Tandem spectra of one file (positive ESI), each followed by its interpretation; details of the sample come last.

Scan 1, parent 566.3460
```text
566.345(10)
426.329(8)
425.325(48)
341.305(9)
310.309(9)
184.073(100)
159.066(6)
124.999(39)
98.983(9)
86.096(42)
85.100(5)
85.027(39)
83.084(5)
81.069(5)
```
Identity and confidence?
Composition C27H53NO9P+; not identified further. Observed at 3.3 min.
Peak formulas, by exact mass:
81.069: C6H9+
83.084: C6H11+
85.027: C4H5O2+
85.100: C6H13+
86.096: C5H12N+
98.983: H4O4P+
159.066: C7H11O4+
310.309: C20H40NO+
341.305: C21H41O3+
425.325: C25H45O5+
566.345: C27H53NO9P+ (precursor)

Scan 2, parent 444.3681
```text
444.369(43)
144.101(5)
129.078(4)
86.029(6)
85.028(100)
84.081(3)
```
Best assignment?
CAR 18:0;O, C25H49NO5, [M+H]+; acylcarnitine by its class-specific fragments. Observed at 3.5 min.
Peak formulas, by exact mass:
85.028: C4H5O2+
144.101: C7H14NO2+
444.369: C25H50NO5+ (precursor)

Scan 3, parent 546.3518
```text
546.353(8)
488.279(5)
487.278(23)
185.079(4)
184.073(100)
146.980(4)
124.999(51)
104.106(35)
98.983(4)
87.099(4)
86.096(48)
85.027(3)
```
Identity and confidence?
Composition C26H54NNaO7P+; not identified further. Observed at 3.3 min.
Peak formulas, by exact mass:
86.096: C5H12N+
104.106: C5H14NO+
146.980: C2H5NaO4P+
185.079: C9H13O4+
487.278: C23H45NaO7P+ loss of C3H9N
546.353: C26H54NNaO7P+ (precursor)

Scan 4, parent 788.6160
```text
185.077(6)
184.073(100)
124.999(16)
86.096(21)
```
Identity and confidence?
Lipid: PC 36:1 (C44H86NO8P, [M+H]+). Observed at 2.8 min.
Peak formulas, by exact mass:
86.096: C5H12N+

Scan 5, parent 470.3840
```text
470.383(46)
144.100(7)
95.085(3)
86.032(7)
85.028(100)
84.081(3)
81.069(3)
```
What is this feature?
Level 3: CAR 20:1;O | C27H51NO5 | [M+H]+. The places of the oxygens and of any double bond are not determined. Observed at 3.6 min.
Peak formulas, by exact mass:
85.028: C4H5O2+
144.100: C7H14NO2+
470.383: C27H52NO5+ (precursor)

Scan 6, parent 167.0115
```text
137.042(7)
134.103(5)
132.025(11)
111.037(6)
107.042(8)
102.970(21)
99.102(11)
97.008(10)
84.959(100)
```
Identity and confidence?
Unassigned. Observed at 1.7 min.

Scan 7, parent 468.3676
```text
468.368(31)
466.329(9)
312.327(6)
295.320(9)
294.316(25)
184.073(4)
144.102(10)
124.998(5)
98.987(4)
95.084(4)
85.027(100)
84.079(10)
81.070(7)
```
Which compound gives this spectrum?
Fragments are those of a acylcarnitine. Mass fits CAR 20:2;O, C27H49NO5, as [M+H]+. Observed at 3.4 min.
Peak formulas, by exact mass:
81.070: C6H9+
84.079: C5H10N+
85.027: C4H5O2+
95.084: C7H11+
144.102: C7H14NO2+
294.316: C20H40N+
312.327: C20H42NO+
468.368: C27H50NO5+ (precursor)

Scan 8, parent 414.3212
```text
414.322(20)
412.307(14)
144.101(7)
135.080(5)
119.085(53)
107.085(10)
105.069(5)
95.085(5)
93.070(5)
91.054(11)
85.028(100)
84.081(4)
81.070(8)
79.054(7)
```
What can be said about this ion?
Level 3: CAR 16:1;O | C23H43NO5 | [M+H]+. Observed at 2.8 min.
Peak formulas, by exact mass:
79.054: C6H7+
81.070: C6H9+
84.081: C5H10N+
85.028: C4H5O2+
91.054: C7H7+
93.070: C7H9+
95.085: C7H11+
105.069: C8H9+
107.085: C8H11+
119.085: C9H11+
135.080: C9H11O+
144.101: C7H14NO2+
414.322: C23H44NO5+ (precursor)

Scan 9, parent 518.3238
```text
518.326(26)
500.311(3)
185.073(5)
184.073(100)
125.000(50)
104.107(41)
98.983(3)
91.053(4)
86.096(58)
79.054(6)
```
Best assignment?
Fragments are those of a lysophosphatidylcholine. Mass fits LPC 18:3, C26H48NO7P, as [M+H]+. Observed at 2.8 min.
Peak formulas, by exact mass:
79.054: C6H7+
86.096: C5H12N+
91.053: C7H7+
104.107: C5H14NO+
518.326: C26H49NO7P+ (precursor)

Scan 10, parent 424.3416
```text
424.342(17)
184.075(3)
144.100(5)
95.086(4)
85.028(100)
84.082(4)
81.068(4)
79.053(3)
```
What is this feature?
Composition C25H46NO4+; not identified further. Class: Fatty Acyls. Observed at 3.6 min.
Peak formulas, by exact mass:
85.028: C4H5O2+
144.100: C7H14NO2+
424.342: C25H46NO4+ (precursor)

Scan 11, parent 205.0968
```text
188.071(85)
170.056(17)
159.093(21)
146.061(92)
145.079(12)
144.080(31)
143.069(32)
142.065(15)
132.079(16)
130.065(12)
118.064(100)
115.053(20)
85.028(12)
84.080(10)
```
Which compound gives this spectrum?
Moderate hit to Tryptophan, NC(Cc1c[nH]c2ccccc12)C(=O)O; C11H12N2O2 as [M+H]+. The formula is firmer than the structure. Observed at 2.2 min.
Peak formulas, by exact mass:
115.053: C9H7+ loss of C2H6N2O2
118.064: C8H8N+ loss of C3H5NO2
130.065: C9H8N+ loss of C2H5NO2
132.079: C9H10N+ loss of C2H3NO2
142.065: C10H8N+ loss of CH5NO2
144.080: C10H10N+ loss of CH3NO2
146.061: C9H8NO+ loss of C2H5NO
188.071: C11H10NO2+ loss of NH3

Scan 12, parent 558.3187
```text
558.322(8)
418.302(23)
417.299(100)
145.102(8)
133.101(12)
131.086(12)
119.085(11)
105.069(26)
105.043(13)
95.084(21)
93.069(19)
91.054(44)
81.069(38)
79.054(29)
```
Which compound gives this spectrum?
Composition C28H49NO8P+; not identified further. Observed at 3.2 min.
Peak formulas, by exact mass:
79.054: C6H7+
81.069: C6H9+
91.054: C7H7+
93.069: C7H9+
95.084: C7H11+
105.069: C8H9+
119.085: C9H11+
131.086: C10H11+
133.101: C10H13+
145.102: C11H13+
417.299: C26H41O4+
558.322: C28H49NO8P+ (precursor)

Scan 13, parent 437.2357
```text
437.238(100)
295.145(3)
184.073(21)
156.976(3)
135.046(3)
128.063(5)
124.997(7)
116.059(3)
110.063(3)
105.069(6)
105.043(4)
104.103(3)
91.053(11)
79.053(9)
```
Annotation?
Unknown. Observed at 2.3 min.

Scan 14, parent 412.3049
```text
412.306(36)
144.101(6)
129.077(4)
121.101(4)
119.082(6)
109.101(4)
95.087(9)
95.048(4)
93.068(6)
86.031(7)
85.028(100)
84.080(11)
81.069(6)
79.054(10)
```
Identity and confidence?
Level 3: CAR 16:2;O | C23H41NO5 | [M+H]+. Observed at 2.7 min.
Peak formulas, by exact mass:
79.054: C6H7+
81.069: C6H9+
84.080: C5H10N+
85.028: C4H5O2+
121.101: C9H13+
144.101: C7H14NO2+
412.306: C23H42NO5+ (precursor)

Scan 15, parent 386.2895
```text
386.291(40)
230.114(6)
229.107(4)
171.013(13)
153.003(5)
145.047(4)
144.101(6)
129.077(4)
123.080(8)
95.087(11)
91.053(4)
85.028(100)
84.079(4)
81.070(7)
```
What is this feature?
acylcarnitine; CAR 14:1;O; C21H39NO5; [M+H]+. The places of the oxygens and of any double bond are not determined. Observed at 2.7 min.
Peak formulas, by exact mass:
81.070: C6H9+
85.028: C4H5O2+
123.080: C8H11O+
144.101: C7H14NO2+
229.107: C11H17O5+
386.291: C21H40NO5+ (precursor)

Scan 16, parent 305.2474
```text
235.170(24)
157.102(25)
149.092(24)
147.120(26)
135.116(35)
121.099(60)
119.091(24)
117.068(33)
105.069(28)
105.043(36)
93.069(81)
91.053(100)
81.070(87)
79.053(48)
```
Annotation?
Composition C20H33O2+; not identified further. Observed at 3.9 min.
Peak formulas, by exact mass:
79.053: C6H7+
81.070: C6H9+
91.053: C7H7+
93.069: C7H9+
105.069: C8H9+
117.068: C9H9+
121.099: C9H13+
135.116: C10H15+
157.102: C12H13+
235.170: C15H23O2+ loss of C5H10

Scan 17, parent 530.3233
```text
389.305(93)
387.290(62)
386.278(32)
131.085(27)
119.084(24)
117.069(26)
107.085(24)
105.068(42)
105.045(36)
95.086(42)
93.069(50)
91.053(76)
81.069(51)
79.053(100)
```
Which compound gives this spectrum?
Composition C27H49NO7P+; not identified further. Observed at 3.1 min.
Peak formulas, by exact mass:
79.053: C6H7+
81.069: C6H9+
91.053: C7H7+
93.069: C7H9+
95.086: C7H11+
105.068: C8H9+
107.085: C8H11+
117.069: C9H9+
119.084: C9H11+
131.085: C10H11+
386.278: C21H41NO3P+
387.290: C25H39O3+
389.305: C25H41O3+

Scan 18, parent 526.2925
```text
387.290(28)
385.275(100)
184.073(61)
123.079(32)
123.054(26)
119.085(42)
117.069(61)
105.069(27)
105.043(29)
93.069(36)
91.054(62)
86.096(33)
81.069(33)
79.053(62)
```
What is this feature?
Composition C27H45NO7P+; not identified further. Observed at 2.7 min.
Peak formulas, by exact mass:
79.053: C6H7+
81.069: C6H9+
86.096: C5H12N+
91.054: C7H7+
93.069: C7H9+
105.069: C8H9+
117.069: C9H9+
119.085: C9H11+
123.079: C8H11O+
387.290: C25H39O3+

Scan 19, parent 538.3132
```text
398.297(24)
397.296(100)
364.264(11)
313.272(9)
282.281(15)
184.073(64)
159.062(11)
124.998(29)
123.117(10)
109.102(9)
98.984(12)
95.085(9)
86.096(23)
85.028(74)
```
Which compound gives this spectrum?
Composition C25H49NO9P+; not identified further. Observed at 3.1 min.
Peak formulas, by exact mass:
85.028: C4H5O2+
86.096: C5H12N+
95.085: C7H11+
98.984: H4O4P+
123.117: C9H15+
313.272: C19H37O3+
364.264: C18H38NO6+
397.296: C23H41O5+

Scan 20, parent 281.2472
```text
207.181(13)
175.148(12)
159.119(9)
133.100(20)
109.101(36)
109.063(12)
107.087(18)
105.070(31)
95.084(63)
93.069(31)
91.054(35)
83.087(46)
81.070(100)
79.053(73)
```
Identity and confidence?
Composition C18H33O2+; not identified further. Observed at 3.9 min.
Peak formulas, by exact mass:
79.053: C6H7+
81.070: C6H9+
83.087: C6H11+
91.054: C7H7+
93.069: C7H9+
95.084: C7H11+
105.070: C8H9+
109.063: C7H9O+
109.101: C8H13+
133.100: C10H13+

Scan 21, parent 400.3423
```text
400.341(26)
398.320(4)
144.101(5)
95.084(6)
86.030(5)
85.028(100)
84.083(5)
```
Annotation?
Composition C23H46NO4+; not identified further. Observed at 3.6 min.
Peak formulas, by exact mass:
85.028: C4H5O2+
95.084: C7H11+
144.101: C7H14NO2+
400.341: C23H46NO4+ (precursor)

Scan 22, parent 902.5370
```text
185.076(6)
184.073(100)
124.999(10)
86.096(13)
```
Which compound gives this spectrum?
No confident match or formula. Observed at 3.5 min.

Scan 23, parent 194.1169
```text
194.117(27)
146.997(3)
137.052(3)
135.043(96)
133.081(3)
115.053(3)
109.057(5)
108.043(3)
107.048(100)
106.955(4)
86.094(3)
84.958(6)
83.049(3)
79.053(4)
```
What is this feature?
Composition C11H16NO2+; not identified further. Observed at 2.2 min.
Peak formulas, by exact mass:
79.053: C6H7+
107.048: C7H7O+ loss of C4H9NO
135.043: C8H7O2+ loss of C3H9N
194.117: C11H16NO2+ (precursor)

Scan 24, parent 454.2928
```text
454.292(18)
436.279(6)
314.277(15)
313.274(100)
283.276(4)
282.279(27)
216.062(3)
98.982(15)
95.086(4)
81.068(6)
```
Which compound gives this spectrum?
Fragments are those of a lysophosphatidylethanolamine. Mass fits LPE 16:0, C21H44NO7P, as [M+H]+. Observed at 3.0 min.
Peak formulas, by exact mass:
81.068: C6H9+
98.982: H4O4P+
282.279: C18H36NO+
313.274: C19H37O3+
436.279: C21H43NO6P+ loss of H2O
454.292: C21H45NO7P+ (precursor)

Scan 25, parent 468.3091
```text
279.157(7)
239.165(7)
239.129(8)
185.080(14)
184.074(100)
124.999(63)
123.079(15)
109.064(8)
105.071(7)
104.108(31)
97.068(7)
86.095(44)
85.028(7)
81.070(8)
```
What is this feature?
lysophosphatidylcholine; LPC 14:0; C22H46NO7P; [M+H]+. Observed at 2.8 min.
Peak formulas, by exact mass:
81.070: C6H9+
85.028: C4H5O2+
86.095: C5H12N+
104.108: C5H14NO+
109.064: C7H9O+
123.079: C8H11O+
239.165: C14H23O3+

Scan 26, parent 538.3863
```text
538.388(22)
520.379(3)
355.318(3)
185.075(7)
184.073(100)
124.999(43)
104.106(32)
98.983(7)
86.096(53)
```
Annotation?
[M+H]+ of LPC 19:0, C27H56NO7P (rule-based lipid annotation). Observed at 3.4 min.
Peak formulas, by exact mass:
86.096: C5H12N+
98.983: H4O4P+
104.106: C5H14NO+
538.388: C27H57NO7P+ (precursor)

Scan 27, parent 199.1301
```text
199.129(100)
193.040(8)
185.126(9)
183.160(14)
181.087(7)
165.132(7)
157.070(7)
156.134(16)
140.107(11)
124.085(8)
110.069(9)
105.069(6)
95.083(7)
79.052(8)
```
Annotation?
No annotation. Observed at 2.5 min.

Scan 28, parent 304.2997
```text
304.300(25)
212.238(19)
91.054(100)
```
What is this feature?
Benzododecinium, CCCCCCCCCCCC[N+](C)(C)Cc1ccccc1 or a close isomer (C21H38N, [M]+). Observed at 3.2 min.
Peak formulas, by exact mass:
91.054: C7H7+
304.300: C21H38N+ (precursor)
Chance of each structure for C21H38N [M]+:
0.95 Benzododecinium, CCCCCCCCCCCC[N+](C)(C)Cc1ccccc1
0.05 something else

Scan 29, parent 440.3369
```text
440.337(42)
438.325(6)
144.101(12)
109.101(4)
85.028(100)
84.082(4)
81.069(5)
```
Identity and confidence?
acylcarnitine; CAR 18:2;O; C25H45NO5; [M+H]+. Only the carbons, unsaturation and extra oxygens of the chain are known. Observed at 2.8 min.
Peak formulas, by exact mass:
81.069: C6H9+
85.028: C4H5O2+
144.101: C7H14NO2+
440.337: C25H46NO5+ (precursor)

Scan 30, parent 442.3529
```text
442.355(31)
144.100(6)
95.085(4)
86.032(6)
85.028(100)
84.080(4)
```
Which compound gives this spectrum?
Fragments are those of a acylcarnitine. Mass fits CAR 18:1;O, C25H47NO5, as [M+H]+. Observed at 3.2 min.
Peak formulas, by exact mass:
85.028: C4H5O2+
95.085: C7H11+
144.100: C7H14NO2+
442.355: C25H48NO5+ (precursor)

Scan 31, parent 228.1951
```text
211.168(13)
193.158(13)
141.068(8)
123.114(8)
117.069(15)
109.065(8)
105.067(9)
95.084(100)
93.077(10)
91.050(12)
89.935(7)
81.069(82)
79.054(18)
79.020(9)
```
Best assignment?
Composition C13H26NO2+; not identified further. Observed at 2.6 min.
Peak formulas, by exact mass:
79.054: C6H7+
81.069: C6H9+
95.084: C7H11+
109.065: C7H9O+
117.069: C9H9+
193.158: C13H21O+ loss of H2O + NH3
211.168: C13H23O2+ loss of NH3

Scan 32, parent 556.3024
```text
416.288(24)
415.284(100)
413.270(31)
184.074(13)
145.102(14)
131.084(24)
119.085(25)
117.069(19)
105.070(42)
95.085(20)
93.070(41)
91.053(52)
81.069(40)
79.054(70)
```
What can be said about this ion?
Composition C28H47NO8P+; not identified further. Observed at 3.1 min.
Peak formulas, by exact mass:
79.054: C6H7+
81.069: C6H9+
91.053: C7H7+
93.070: C7H9+
95.085: C7H11+
105.070: C8H9+
117.069: C9H9+
119.085: C9H11+
131.084: C10H11+
415.284: C26H39O4+

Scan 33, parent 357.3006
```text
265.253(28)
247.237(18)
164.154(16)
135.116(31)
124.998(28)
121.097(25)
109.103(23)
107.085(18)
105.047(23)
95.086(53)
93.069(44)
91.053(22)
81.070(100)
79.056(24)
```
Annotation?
Lipid MG 18:1 (C21H40O4, [M+H]+); chains and positions are not fixed. Observed at 3.8 min.
Peak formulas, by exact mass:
81.070: C6H9+
91.053: C7H7+
93.069: C7H9+
95.086: C7H11+
107.085: C8H11+
135.116: C10H15+
265.253: C18H33O+ loss of C3H8O3

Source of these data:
Organism: Mus musculus
Acquired on: maXis
Study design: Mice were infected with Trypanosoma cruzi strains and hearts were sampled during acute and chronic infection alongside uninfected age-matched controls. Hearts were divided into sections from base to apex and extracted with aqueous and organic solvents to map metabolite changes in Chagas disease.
Health: uninfected control
Material: heart tissue
Dataset: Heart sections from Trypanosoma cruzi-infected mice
